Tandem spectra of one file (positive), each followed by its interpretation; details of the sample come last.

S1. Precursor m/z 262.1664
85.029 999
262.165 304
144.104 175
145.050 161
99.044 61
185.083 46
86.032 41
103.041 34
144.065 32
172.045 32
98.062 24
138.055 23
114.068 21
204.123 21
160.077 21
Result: The ion is C12H24NO5+. RT 27 s.
Peaks:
262.165 C12H24NO5+ (precursor)
185.083 C9H13O4+ (loss of C3H11NO)
145.050 C6H9O4+ (loss of C6H15NO)
99.044 C5H7O2+ (loss of C7H17NO3)
85.029 C4H5O2+ (loss of C8H19NO3)

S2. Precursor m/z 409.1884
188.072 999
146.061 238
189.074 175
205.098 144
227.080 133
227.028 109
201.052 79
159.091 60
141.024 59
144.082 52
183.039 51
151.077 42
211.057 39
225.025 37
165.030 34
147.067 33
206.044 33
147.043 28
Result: The ion is C22H25N4O4+. RT 65 s.
Peaks:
227.080 C8H11N4O4+ (loss of C14H14)
205.098 C11H13N2O2+
188.072 C11H10NO2+
159.091 C10H11N2+
151.077 C9H11O2+
146.061 C9H8NO+
144.082 C10H10N+
Chance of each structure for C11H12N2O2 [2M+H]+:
Tryptophan, NC(Cc1c[nH]c2ccccc12)C(=O)O, p=0.30
other, p=0.70

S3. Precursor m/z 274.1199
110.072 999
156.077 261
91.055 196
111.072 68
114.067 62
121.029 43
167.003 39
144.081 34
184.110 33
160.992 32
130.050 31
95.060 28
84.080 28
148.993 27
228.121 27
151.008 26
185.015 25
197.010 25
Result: C14H16N3O3+; most likely C14H15N3O3 as [M+H]+. No structure assigned. Likely class: Carboxylic acids and derivatives. RT 52 s.
Peaks:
156.077 C6H10N3O2+ (loss of C8H6O)
121.029 C7H5O2+ (loss of C7H11N3O)
114.067 C4H8N3O+ (loss of C10H8O2)
110.072 C5H8N3+ (loss of C9H8O3)
91.055 C7H7+ (loss of C7H9N3O3)
Chance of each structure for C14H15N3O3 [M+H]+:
O=C(Cc1ccccc1)NC(Cc1cnc[nH]1)C(=O)O, p=0.48
other, p=0.52

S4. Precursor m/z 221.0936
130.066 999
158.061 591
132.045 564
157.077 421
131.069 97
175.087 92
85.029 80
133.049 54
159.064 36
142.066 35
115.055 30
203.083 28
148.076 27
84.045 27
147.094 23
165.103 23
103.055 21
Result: C11H13N2O3+; most likely C11H12N2O3 as [M+H]+. No structure assigned. Likely class: Indoles and derivatives. RT 24 s.
Peaks:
175.087 C10H11N2O+ (loss of CH2O2)
158.061 C10H8NO+ (loss of CH5NO2)
157.077 C10H9N2+ (loss of CH2O2 + H2O)
132.045 C8H6NO+ (loss of C3H7NO2)
130.066 C9H8N+ (loss of C2H5NO3)
85.029 C4H5O2+ (loss of C7H8N2O)
Chance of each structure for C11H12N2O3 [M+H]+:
Oxindolylalanine, NC(CC1C(=O)Nc2ccccc21)C(=O)O, p=0.39
2-amino-3-(3-hydroxyindol-3-yl)propanoic acid, NC(CC1(O)C=Nc2ccccc21)C(=O)O, p=0.05
2-(3-amino-2-oxo-3,4-dihydro-1H-quinolin-4-yl)acetic acid, NC1C(=O)Nc2ccccc2C1CC(=O)O, p=0.04
NC1CC2(O)C(O)c3ccccc3N2C1=O (in silico), p=0.03
other, p=0.49

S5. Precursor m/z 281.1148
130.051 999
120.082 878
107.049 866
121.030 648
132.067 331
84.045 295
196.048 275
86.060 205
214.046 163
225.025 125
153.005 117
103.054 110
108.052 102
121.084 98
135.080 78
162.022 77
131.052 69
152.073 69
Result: C13H17N2O5+; most likely C13H16N2O5 as [M+H]+. No structure assigned. RT 55 s.
Peaks:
152.073 C8H10NO2+ (loss of C5H7NO3)
135.080 C9H11O+ (loss of C4H6N2O4)
132.067 C5H10NO3+ (loss of C8H7NO2)
130.051 C5H8NO3+ (loss of C8H9NO2)
121.030 C7H5O2+ (loss of C6H12N2O3)
120.082 C8H10N+ (loss of C5H7NO5)
107.049 C7H7O+ (loss of C6H10N2O4)
103.054 C8H7+ (loss of C5H10N2O5)
86.060 C4H8NO+ (loss of C9H9NO4)
84.045 C4H6NO+ (loss of C9H11NO4)
Chance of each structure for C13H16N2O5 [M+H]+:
3-hydroxyphenylacetoylglutamine, NC(=O)CCC(NC(=O)Cc1cccc(O)c1)C(=O)O, p=0.07
NC(=O)CCC(NC(=O)Cc1ccc(O)cc1)C(=O)O (in silico), p=0.04
other, p=0.89

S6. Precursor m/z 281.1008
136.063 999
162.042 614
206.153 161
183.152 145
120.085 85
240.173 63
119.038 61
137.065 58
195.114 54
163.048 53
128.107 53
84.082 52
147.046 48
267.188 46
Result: C10H13N6O4+; most likely C10H12N6O4 as [M+H]+. No structure assigned. RT 140 s.
Peaks:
162.042 C6H4N5O+ (loss of C4H9NO3)
84.082 C5H10N+ (loss of C5H3N5O4)

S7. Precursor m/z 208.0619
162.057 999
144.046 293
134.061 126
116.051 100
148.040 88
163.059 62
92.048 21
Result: C10H10NO4+; most likely C10H9NO4 as [M+H]+. No structure assigned. Likely class: Indoles and derivatives. RT 107 s.
Peaks:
162.057 C9H8NO2+ (loss of CH2O2)
148.040 C8H6NO2+ (loss of C2H4O2)
144.046 C9H6NO+ (loss of CH2O2 + H2O)
134.061 C8H8NO+ (loss of C2H2O3)
116.051 C8H6N+ (loss of C2H4O4)
Chance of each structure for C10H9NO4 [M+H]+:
2-(7-hydroxy-2-oxo-1,3-dihydroindol-3-yl)acetic acid, O=C(O)CC1C(=O)Nc2c(O)cccc21, p=0.14
2-(6-hydroxy-2-oxo-1,3-dihydroindol-3-yl)acetic acid, O=C(O)CC1C(=O)Nc2cc(O)ccc21, p=0.05
2-(5-hydroxy-2-oxo-1,3-dihydroindol-3-yl)acetic acid, O=C(O)CC1C(=O)Nc2ccc(O)cc21 (in silico), p=0.03
other, p=0.78

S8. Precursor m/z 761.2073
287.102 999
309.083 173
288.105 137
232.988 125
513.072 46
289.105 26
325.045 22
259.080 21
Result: No confident match or formula. RT 128 s.

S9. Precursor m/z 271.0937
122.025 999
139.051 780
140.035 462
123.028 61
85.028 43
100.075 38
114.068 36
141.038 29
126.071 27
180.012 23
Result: C11H15N2O6+; most likely C11H14N2O6 as [M+H]+. No structure assigned. RT 25 s.
Peaks:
140.035 C6H6NO3+ (loss of C5H9NO3)
139.051 C6H7N2O2+ (loss of C5H8O4)
122.025 C6H4NO2+ (loss of C5H11NO4)
85.028 C4H5O2+ (loss of C7H10N2O4)
Chance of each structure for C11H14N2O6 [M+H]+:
NC(=O)c1cccn(C2OC(CO)C(O)C2O)c1=O, p=0.25
1 Beta-ribofuranosylpyridin-4-one 3-carboxamide, NC(=O)c1cn(C2OC(CO)C(O)C2O)ccc1=O, p=0.07
other, p=0.68

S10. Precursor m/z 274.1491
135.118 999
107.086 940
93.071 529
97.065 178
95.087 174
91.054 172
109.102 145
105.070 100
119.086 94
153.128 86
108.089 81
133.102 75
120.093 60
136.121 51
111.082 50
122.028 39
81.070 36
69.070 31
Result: The ion is C13H24NO3S+. RT 136 s.
Peaks:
153.128 C10H17O+ (loss of C3H7NO2S)
135.118 C10H15+ (loss of C3H9NO3S)
133.102 C10H13+ (loss of C3H11NO3S)
119.086 C9H11+ (loss of C4H13NO3S)
111.082 C7H11O+ (loss of C6H13NO2S)
109.102 C8H13+ (loss of C5H11NO3S)
107.086 C8H11+ (loss of C5H13NO3S)
105.070 C8H9+ (loss of C5H15NO3S)
97.065 C6H9O+ (loss of C7H15NO2S)
95.087 C7H11+ (loss of C6H13NO3S)
93.071 C7H9+ (loss of C6H15NO3S)
91.054 C7H7+ (loss of C6H17NO3S)

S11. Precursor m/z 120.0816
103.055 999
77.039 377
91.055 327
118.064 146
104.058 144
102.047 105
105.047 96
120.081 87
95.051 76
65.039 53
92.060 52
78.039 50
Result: The ion is C8H10N+. RT 32 s.
Peaks:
120.081 C8H10N+ (precursor)
103.055 C8H7+ (loss of NH3)
91.055 C7H7+ (loss of CH3N)
77.039 C6H5+ (loss of C2H5N)
65.039 C5H5+ (loss of C3H5N)

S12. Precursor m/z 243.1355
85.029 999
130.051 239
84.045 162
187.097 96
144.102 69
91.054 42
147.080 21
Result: The ion is C11H19N2O4+. RT 123 s.
Peaks:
187.097 C9H15O4+ (loss of C2H4N2)
144.102 C7H14NO2+ (loss of C4H5NO2)
130.051 C5H8NO3+ (loss of C6H11NO)
91.054 C7H7+ (loss of C4H12N2O4)
85.029 C4H5O2+ (loss of C7H14N2O2)
84.045 C4H6NO+ (loss of C7H13NO3)
Chance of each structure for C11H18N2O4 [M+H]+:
5-amino-2-(hex-2-enoylamino)-5-oxopentanoic acid, CCCC=CC(=O)NC(CCC(N)=O)C(=O)O (in silico), p=0.11
other, p=0.89

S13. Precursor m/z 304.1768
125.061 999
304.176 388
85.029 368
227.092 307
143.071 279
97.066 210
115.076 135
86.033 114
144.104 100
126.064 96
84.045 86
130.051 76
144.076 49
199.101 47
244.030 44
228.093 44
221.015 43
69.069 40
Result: The ion is C14H26NO6+. Likely class: Fatty Acyls. RT 74 s.
Peaks:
304.176 C14H26NO6+ (precursor)
227.092 C11H15O5+ (loss of C3H11NO)
143.071 C7H11O3+ (loss of C7H15NO3)
130.051 C5H8NO3+ (loss of C9H18O3)
125.061 C7H9O2+ (loss of C7H17NO4)
115.076 C6H11O2+ (loss of C8H15NO4)
97.066 C6H9O+
85.029 C4H5O2+
84.045 C4H6NO+
69.069 C5H9+

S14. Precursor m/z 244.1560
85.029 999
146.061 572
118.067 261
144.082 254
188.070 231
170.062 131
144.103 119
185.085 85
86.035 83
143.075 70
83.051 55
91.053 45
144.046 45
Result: The ion is C12H22NO4+. RT 84 s.
Peaks:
146.061 C9H8NO+ (loss of C3H14O3)
144.103 C7H14NO2+ (loss of C5H8O2)
144.082 C10H10N+ (loss of C2H12O4)
118.067 C8H8N+ (loss of C4H14O4)
85.029 C4H5O2+ (loss of C8H17NO2)

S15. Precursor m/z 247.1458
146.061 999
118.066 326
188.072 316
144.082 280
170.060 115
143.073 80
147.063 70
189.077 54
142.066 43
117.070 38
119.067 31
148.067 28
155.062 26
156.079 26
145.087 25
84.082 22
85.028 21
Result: The ion is C14H19N2O2+. RT 92 s.
Peaks:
188.072 C11H10NO2+ (loss of C3H9N)
170.060 C11H8NO+ (loss of C3H11NO)
146.061 C9H8NO+ (loss of C5H11NO)
144.082 C10H10N+ (loss of C4H9NO2)
142.066 C10H8N+ (loss of C4H11NO2)
118.066 C8H8N+ (loss of C6H11NO2)

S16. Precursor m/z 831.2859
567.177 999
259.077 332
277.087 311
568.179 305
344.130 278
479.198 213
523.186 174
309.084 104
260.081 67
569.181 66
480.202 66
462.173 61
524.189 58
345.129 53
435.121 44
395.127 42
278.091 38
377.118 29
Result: Not annotated. RT 122 s.

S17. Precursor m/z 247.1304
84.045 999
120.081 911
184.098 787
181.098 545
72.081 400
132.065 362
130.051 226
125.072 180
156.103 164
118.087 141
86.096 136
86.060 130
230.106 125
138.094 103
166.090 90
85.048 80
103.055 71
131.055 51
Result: C10H19N2O5+; most likely C10H18N2O5 as [M+H]+. No structure assigned. RT 30 s.
Peaks:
184.098 C9H14NO3+ (loss of CH5NO2)
181.098 C9H13N2O2+ (loss of CH6O3)
156.103 C8H14NO2+ (loss of C2H5NO3)
132.065 C5H10NO3+ (loss of C5H9NO2)
130.051 C5H8NO3+ (loss of C5H11NO2)
125.072 C6H9N2O+ (loss of C4H10O4)
120.081 C8H10N+ (loss of C2H9NO5)
118.087 C5H12NO2+ (loss of C5H7NO3)
103.055 C8H7+ (loss of C2H12N2O5)
86.096 C5H12N+ (loss of C5H7NO5)
86.060 C4H8NO+ (loss of C6H11NO4)
84.045 C4H6NO+ (loss of C6H13NO4)
72.081 C4H10N+ (loss of C6H9NO5)
Chance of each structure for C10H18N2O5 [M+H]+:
gamma-glutamylvaline, CC(C)C(NC(=O)CCC(N)C(=O)O)C(=O)O, p=0.23
2-amino-5-[[(1S)-1-carboxybutyl]amino]-5-oxopentanoic acid, CCCC(NC(=O)CCC(N)C(=O)O)C(=O)O, p=0.04
other, p=0.73

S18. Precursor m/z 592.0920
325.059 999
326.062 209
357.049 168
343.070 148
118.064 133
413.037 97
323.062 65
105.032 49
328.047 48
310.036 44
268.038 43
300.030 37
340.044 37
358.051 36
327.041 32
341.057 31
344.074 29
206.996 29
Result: No annotation. RT 104 s.

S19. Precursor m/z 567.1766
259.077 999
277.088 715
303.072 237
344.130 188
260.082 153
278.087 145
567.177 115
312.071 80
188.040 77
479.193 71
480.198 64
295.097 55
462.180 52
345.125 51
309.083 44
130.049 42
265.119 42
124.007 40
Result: No annotation. RT 122 s.

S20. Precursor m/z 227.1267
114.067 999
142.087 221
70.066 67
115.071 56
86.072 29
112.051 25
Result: The ion is C8H15N6O2+. RT 18 s.
Peaks:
114.067 C4H8N3O+ (loss of C4H7N3O)
70.066 C4H8N+ (loss of C4H7N5O2)

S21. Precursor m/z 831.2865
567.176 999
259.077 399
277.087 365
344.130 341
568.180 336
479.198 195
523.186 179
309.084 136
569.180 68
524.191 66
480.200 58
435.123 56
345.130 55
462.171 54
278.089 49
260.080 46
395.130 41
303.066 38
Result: Not annotated. RT 121 s.

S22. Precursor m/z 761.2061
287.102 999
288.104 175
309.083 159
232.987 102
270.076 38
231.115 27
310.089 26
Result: No annotation. RT 127 s.

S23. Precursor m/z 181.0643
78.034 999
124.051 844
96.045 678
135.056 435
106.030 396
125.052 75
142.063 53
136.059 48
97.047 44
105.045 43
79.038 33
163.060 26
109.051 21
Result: Not annotated. RT 66 s.

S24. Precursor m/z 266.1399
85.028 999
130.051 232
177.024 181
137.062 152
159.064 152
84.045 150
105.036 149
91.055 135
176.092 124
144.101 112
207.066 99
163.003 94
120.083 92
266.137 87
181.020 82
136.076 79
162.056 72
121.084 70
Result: The ion is C14H20NO4+. RT 144 s.
Peaks:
207.066 C11H11O4+ (loss of C3H9N)
176.092 C7H14NO4+ (loss of C7H6)
162.056 C9H8NO2+ (loss of C5H12O2)
136.076 C8H10NO+ (loss of C6H10O3)
130.051 C5H8NO3+ (loss of C9H12O)
91.055 C7H7+ (loss of C7H13NO4)
85.028 C4H5O2+ (loss of C10H15NO2)
84.045 C4H6NO+ (loss of C10H14O3)

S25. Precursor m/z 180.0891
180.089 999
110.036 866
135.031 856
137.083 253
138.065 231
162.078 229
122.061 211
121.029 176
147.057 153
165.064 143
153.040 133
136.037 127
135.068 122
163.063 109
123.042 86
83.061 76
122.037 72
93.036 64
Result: C7H10N5O+; most likely C7H9N5O as [M+H]+. No structure assigned. RT 44 s.
Peaks:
180.089 C7H10N5O+ (precursor)
163.063 C7H7N4O+ (loss of NH3)
162.078 C7H8N5+ (loss of H2O)
137.083 C6H9N4+ (loss of HNCO)
135.068 C6H7N4+ (loss of CH3NO)
135.031 C5H3N4O+ (loss of C2H7N)
122.037 C5H4N3O+ (loss of C2H6N2)
110.036 C4H4N3O+ (loss of C3H6N2)
83.061 C4H7N2+ (loss of C3H3N3O)
Chance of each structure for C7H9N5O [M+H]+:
CN(C)c1nc2nc[nH]c2c(=O)[nH]1, p=0.32
other, p=0.68

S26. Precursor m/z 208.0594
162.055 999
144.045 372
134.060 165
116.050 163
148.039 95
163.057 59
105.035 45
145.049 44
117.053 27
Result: C10H10NO4+; most likely C10H9NO4 as [M+H]+. No structure assigned. RT 106 s.
Peaks:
162.055 C9H8NO2+ (loss of CH2O2)
148.039 C8H6NO2+ (loss of C2H4O2)
144.045 C9H6NO+ (loss of CH2O2 + H2O)
134.060 C8H8NO+ (loss of C2H2O3)
116.050 C8H6N+ (loss of C2H4O4)
105.035 C7H5O+ (loss of C3H5NO3)
Chance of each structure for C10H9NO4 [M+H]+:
2-(7-hydroxy-2-oxo-1,3-dihydroindol-3-yl)acetic acid, O=C(O)CC1C(=O)Nc2c(O)cccc21, p=0.14
2-(6-hydroxy-2-oxo-1,3-dihydroindol-3-yl)acetic acid, O=C(O)CC1C(=O)Nc2cc(O)ccc21, p=0.05
2-(5-hydroxy-2-oxo-1,3-dihydroindol-3-yl)acetic acid, O=C(O)CC1C(=O)Nc2ccc(O)cc21 (in silico), p=0.03
other, p=0.78

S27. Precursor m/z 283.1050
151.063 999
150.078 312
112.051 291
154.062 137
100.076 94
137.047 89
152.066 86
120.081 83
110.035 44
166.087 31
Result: C11H15N4O5+; most likely C11H14N4O5 as [M+H]+. No structure assigned. RT 32 s.
Peaks:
154.062 C6H8N3O2+ (loss of C5H7NO3)
151.063 C6H7N4O+ (loss of C5H8O4)
137.047 C5H5N4O+ (loss of C6H10O4)
120.081 C8H10N+ (loss of C3H5N3O5)
112.051 C4H6N3O+ (loss of C7H9NO4)
110.035 C4H4N3O+ (loss of C7H11NO4)
100.076 C5H10NO+ (loss of C6H5N3O4)
Chance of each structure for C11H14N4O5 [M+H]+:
6-O-methylinosine, COc1ncnc2c1ncn2C1OC(CO)C(O)C1O, p=0.10
1-Methylinosine, Cn1cnc2c(ncn2C2OC(CO)C(O)C2O)c1=O, p=0.09
other, p=0.81

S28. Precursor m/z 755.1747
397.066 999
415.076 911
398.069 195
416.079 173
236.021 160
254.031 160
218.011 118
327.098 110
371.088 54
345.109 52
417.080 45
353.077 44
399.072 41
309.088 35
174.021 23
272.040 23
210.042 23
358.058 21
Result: No annotation. RT 104 s.

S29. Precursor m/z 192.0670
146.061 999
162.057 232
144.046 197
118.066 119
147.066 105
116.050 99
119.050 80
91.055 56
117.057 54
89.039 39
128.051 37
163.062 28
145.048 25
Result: C10H10NO3+; most likely C10H9NO3 as [M+H]+. No structure assigned. RT 90 s.
Peaks:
162.057 C9H8NO2+ (loss of CH2O)
146.061 C9H8NO+ (loss of CH2O2)
144.046 C9H6NO+ (loss of CH4O2)
119.050 C8H7O+ (loss of C2H3NO2)
118.066 C8H8N+ (loss of C2H2O3)
116.050 C8H6N+ (loss of C2H4O3)
91.055 C7H7+ (loss of C3H3NO3)

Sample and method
Species: Homo sapiens
MS platform: maXis
Method: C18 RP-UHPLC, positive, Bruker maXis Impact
Material: urine
Treatment: before probiotic supplement
Clinical group: pregnant
Data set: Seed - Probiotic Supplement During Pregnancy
